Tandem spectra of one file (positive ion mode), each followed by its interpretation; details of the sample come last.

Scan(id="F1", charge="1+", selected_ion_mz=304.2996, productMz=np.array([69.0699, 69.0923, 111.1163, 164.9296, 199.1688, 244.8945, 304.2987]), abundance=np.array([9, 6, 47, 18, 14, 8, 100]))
Ion formula C21H38N+; adduct and structure open. Confidence 0.97.
Assigned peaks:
m/z 69.0699 C5H9+
m/z 111.1163 C8H15+ (C13H23N lost)
m/z 304.2987 C21H38N+ precursor

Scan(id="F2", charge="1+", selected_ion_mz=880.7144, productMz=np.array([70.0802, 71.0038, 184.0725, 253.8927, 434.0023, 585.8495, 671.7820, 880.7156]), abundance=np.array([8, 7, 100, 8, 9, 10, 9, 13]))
Level 3: PC O-44:4 | C52H98NO7P | [M+H]+.
Assigned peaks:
m/z 184.0725 C5H15NO4P+
m/z 880.7156 C52H99NO7P+ precursor

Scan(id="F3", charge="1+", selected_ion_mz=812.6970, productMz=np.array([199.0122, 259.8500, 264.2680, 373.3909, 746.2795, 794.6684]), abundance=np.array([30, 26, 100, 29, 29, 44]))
Lipid: HexCer 18:1;O2/24:0 (C48H93NO8, [M+H]+). Double-bond positions are not determined.
Assigned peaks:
m/z 264.2680 C18H34N+

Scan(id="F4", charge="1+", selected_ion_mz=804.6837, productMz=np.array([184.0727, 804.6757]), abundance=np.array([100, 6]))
Likely formula C46H94NO7P ([M+H]+, ion C46H95NO7P+). Likely class: Glycerophospholipids. Confidence 0.93.
Assigned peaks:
m/z 184.0727 C5H15NO4P+
m/z 804.6757 C46H95NO7P+ precursor

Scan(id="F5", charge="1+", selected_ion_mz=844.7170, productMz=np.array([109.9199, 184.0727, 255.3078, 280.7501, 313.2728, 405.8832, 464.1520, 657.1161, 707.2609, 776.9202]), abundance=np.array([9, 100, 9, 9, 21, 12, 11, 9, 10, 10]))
[M+H]+ of PC O-41:1, C49H98NO7P (rule-based lipid annotation). Only the total of carbons and double bonds is known.
Assigned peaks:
m/z 184.0727 C5H15NO4P+
m/z 313.2728 C19H37O3+

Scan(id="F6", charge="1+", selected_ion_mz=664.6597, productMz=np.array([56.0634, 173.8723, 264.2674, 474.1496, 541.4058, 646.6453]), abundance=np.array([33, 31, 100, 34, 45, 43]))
Ion formula C43H86NO3+; adduct and structure open. Confidence 0.94.
Assigned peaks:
m/z 264.2674 C18H34N+
m/z 646.6453 C43H84NO2+ (H2O lost)

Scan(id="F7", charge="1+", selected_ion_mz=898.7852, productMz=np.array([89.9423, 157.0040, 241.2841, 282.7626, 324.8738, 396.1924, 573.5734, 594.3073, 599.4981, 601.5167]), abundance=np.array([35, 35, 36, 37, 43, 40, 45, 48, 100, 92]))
Level 3: TG 54:5 | C57H100O6 | [M+NH4]+.
Assigned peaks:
m/z 601.5167 C39H69O4+

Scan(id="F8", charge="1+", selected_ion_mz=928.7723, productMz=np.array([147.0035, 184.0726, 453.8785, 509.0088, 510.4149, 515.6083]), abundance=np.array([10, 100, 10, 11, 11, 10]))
phosphatidylcholine; PC 46:1; C54H106NO8P; [M+H]+. Sum composition; the individual chains are not resolved.
Assigned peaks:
m/z 184.0726 C5H15NO4P+
m/z 510.4149 C30H56NO5+

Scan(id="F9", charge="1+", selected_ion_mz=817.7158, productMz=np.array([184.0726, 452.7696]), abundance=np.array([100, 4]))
[M+H]+ of SM 42:0;O2, C47H97N2O6P (rule-based lipid annotation).
Assigned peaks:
m/z 184.0726 C5H15NO4P+

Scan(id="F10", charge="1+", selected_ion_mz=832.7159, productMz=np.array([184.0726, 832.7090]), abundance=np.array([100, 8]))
Lipid: PC O-40:0 (C48H98NO7P, [M+H]+). Sum composition; the individual chains are not resolved.
Assigned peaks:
m/z 184.0726 C5H15NO4P+
m/z 832.7090 C48H99NO7P+ precursor

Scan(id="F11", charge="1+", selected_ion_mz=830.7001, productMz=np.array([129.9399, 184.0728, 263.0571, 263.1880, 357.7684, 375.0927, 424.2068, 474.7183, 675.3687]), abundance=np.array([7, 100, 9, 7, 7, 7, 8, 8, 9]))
Level 3: PC O-40:1 | C48H96NO7P | [M+H]+.
Assigned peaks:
m/z 184.0728 C5H15NO4P+

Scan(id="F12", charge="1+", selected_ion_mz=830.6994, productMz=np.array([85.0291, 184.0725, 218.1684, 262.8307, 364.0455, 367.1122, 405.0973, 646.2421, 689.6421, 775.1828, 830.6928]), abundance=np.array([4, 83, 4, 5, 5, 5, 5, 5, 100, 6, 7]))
Level 3: PC O-40:1 | C48H96NO7P | [M+H]+.
Assigned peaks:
m/z 85.0291 C4H5O2+
m/z 184.0725 C5H15NO4P+
m/z 689.6421 C45H85O4+ (C3H12NO3P lost)
m/z 830.6928 C48H97NO7P+ precursor

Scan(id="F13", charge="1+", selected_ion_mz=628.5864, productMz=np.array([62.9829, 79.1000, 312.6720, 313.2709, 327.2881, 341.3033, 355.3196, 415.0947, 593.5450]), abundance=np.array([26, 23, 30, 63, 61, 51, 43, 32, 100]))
diacylglycerol; DG 35:0; C38H74O5; [M+NH4]+.
Assigned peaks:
m/z 327.2881 C20H39O3+
m/z 341.3033 C21H41O3+
m/z 355.3196 C22H43O3+

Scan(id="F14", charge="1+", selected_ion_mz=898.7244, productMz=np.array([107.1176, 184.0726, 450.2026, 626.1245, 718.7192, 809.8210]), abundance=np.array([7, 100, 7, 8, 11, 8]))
Fragments are those of a phosphatidylcholine. Mass fits PC 44:2, C52H100NO8P, as [M+H]+. Only the total of carbons and double bonds is known.
Assigned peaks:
m/z 184.0726 C5H15NO4P+
m/z 718.7192 C51H92N+ (CH9O8P lost)

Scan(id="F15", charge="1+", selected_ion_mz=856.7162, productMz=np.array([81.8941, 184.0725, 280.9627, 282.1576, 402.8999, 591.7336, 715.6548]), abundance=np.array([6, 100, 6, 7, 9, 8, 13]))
Level 3: PC O-42:2 | C50H98NO7P | [M+H]+.
Assigned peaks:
m/z 184.0725 C5H15NO4P+
m/z 715.6548 C47H87O4+ (C3H12NO3P lost)

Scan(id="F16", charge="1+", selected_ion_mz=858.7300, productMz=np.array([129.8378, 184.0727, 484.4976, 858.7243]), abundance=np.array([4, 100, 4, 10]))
Lipid: PC O-42:1 (C50H100NO7P, [M+H]+). Sum composition; the individual chains are not resolved.
Assigned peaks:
m/z 184.0727 C5H15NO4P+
m/z 858.7243 C50H101NO7P+ precursor

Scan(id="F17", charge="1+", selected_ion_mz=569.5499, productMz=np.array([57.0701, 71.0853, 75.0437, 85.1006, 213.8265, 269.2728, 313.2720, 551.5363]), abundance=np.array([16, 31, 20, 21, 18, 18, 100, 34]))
Ion formula C36H73O4+; adduct and structure open. Confidence 1.00.
Assigned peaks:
m/z 57.0701 C4H9+
m/z 71.0853 C5H11+
m/z 75.0437 C3H7O2+
m/z 85.1006 C6H13+
m/z 313.2720 C19H37O3+
m/z 551.5363 C36H71O3+ (H2O lost)

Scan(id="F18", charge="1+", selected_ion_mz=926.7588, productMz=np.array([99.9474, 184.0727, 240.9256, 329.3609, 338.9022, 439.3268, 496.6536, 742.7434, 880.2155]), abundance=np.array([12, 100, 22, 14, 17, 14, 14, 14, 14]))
phosphatidylcholine; PC 46:2; C54H104NO8P; [M+H]+.
Assigned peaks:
m/z 184.0727 C5H15NO4P+
m/z 742.7434 C50H96NO2+ (C4H9O6P lost)

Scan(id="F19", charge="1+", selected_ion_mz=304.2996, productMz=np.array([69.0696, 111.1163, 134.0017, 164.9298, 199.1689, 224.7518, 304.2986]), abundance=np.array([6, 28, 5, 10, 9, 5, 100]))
Ion formula C21H38N+; adduct and structure open. Confidence 0.97.
Assigned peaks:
m/z 69.0696 C5H9+
m/z 111.1163 C8H15+ (C13H23N lost)
m/z 304.2986 C21H38N+ precursor

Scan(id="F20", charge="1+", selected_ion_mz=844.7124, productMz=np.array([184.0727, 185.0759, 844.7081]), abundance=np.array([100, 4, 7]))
[M+H]+ of PC O-41:1, C49H98NO7P (rule-based lipid annotation). Sum composition; the individual chains are not resolved.
Assigned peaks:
m/z 184.0727 C5H15NO4P+
m/z 844.7081 C49H99NO7P+ precursor

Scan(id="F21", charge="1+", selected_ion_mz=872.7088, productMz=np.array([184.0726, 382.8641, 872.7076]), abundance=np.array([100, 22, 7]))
Lipid: PC 42:1 (C50H98NO8P, [M+H]+). Only the total of carbons and double bonds is known.
Assigned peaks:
m/z 184.0726 C5H15NO4P+
m/z 872.7076 C50H99NO8P+ precursor

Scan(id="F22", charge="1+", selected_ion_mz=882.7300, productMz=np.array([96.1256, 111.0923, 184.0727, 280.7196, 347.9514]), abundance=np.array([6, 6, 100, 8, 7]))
ether phosphatidylcholine; PC O-44:3; C52H100NO7P; [M+H]+. Only the total of carbons and double bonds is known.
Assigned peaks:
m/z 184.0727 C5H15NO4P+

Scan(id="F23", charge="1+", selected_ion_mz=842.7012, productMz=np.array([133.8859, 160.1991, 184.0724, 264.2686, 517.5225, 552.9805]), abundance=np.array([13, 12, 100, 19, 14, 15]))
Level 4: C49H97NO7P+.
Assigned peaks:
m/z 184.0724 C5H15NO4P+
m/z 264.2686 C18H34N+

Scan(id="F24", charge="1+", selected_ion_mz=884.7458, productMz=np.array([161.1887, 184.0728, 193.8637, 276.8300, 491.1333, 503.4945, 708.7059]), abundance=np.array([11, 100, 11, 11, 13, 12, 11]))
[M+H]+ of PC O-44:2, C52H102NO7P (rule-based lipid annotation).
Assigned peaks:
m/z 184.0728 C5H15NO4P+

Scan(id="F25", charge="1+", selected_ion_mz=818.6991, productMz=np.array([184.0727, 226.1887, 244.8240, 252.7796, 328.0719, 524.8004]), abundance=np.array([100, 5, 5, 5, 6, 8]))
Lipid: PC O-39:0 (C47H96NO7P, [M+H]+).
Assigned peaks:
m/z 184.0727 C5H15NO4P+

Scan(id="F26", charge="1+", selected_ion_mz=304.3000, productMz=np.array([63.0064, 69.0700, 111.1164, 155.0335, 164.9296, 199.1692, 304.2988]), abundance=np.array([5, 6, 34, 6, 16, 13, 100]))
Ion formula C21H38N+; adduct and structure open. Confidence 0.97.
Assigned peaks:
m/z 69.0700 C5H9+
m/z 111.1164 C8H15+ (C13H23N lost)
m/z 304.2988 C21H38N+ precursor

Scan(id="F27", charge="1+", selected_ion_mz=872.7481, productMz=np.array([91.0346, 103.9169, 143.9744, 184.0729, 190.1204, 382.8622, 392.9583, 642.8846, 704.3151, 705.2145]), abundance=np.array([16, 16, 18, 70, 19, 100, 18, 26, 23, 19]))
Lipid: PC O-43:1 (C51H102NO7P, [M+H]+). Only the total of carbons and double bonds is known.
Assigned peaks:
m/z 184.0729 C5H15NO4P+

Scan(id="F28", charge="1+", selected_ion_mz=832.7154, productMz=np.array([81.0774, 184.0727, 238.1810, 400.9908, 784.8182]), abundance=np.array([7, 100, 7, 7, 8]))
ether phosphatidylcholine; PC O-40:0; C48H98NO7P; [M+H]+.
Assigned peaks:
m/z 184.0727 C5H15NO4P+

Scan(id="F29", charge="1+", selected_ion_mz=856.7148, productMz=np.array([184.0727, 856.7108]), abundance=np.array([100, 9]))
[M+H]+ of PC O-42:2, C50H98NO7P (rule-based lipid annotation). Sum composition; the individual chains are not resolved.
Assigned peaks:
m/z 184.0727 C5H15NO4P+
m/z 856.7108 C50H99NO7P+ precursor

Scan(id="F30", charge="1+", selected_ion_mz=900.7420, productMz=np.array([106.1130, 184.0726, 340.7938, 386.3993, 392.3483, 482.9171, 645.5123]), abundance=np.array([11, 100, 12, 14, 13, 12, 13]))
PC 44:1, C52H102NO8P, [M+H]+; phosphatidylcholine by its class-specific fragments.
Assigned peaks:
m/z 184.0726 C5H15NO4P+
m/z 386.3993 C24H52NO2+

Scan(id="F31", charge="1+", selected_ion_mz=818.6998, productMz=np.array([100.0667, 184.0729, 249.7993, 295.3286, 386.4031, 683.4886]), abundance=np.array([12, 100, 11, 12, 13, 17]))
[M+H]+ of PC O-39:0, C47H96NO7P (rule-based lipid annotation).
Assigned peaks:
m/z 184.0729 C5H15NO4P+

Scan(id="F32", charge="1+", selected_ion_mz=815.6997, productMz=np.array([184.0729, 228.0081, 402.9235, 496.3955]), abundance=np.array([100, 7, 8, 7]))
Likely formula C47H95N2O6P ([M+H]+, ion C47H96N2O6P+). Confidence 0.91.
Assigned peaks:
m/z 184.0729 C5H15NO4P+

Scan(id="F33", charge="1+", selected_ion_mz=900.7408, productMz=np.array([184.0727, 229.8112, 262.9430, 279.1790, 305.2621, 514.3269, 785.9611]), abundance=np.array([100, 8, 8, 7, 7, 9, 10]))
Lipid: PC 44:1 (C52H102NO8P, [M+H]+).
Assigned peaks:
m/z 184.0727 C5H15NO4P+

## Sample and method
Organism: Homo sapiens
Mass spectrometer: Thermo Q Exactive Orbitrap
Preparation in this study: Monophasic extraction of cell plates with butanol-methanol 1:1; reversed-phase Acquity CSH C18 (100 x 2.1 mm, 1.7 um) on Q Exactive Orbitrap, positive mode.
Sample: extract: butanol-methanol 1:1; strain: CWR22res; genotype: THEM6 overexpression; material: prostate cancer cells; condition: CWR22res_T6_OE
Title: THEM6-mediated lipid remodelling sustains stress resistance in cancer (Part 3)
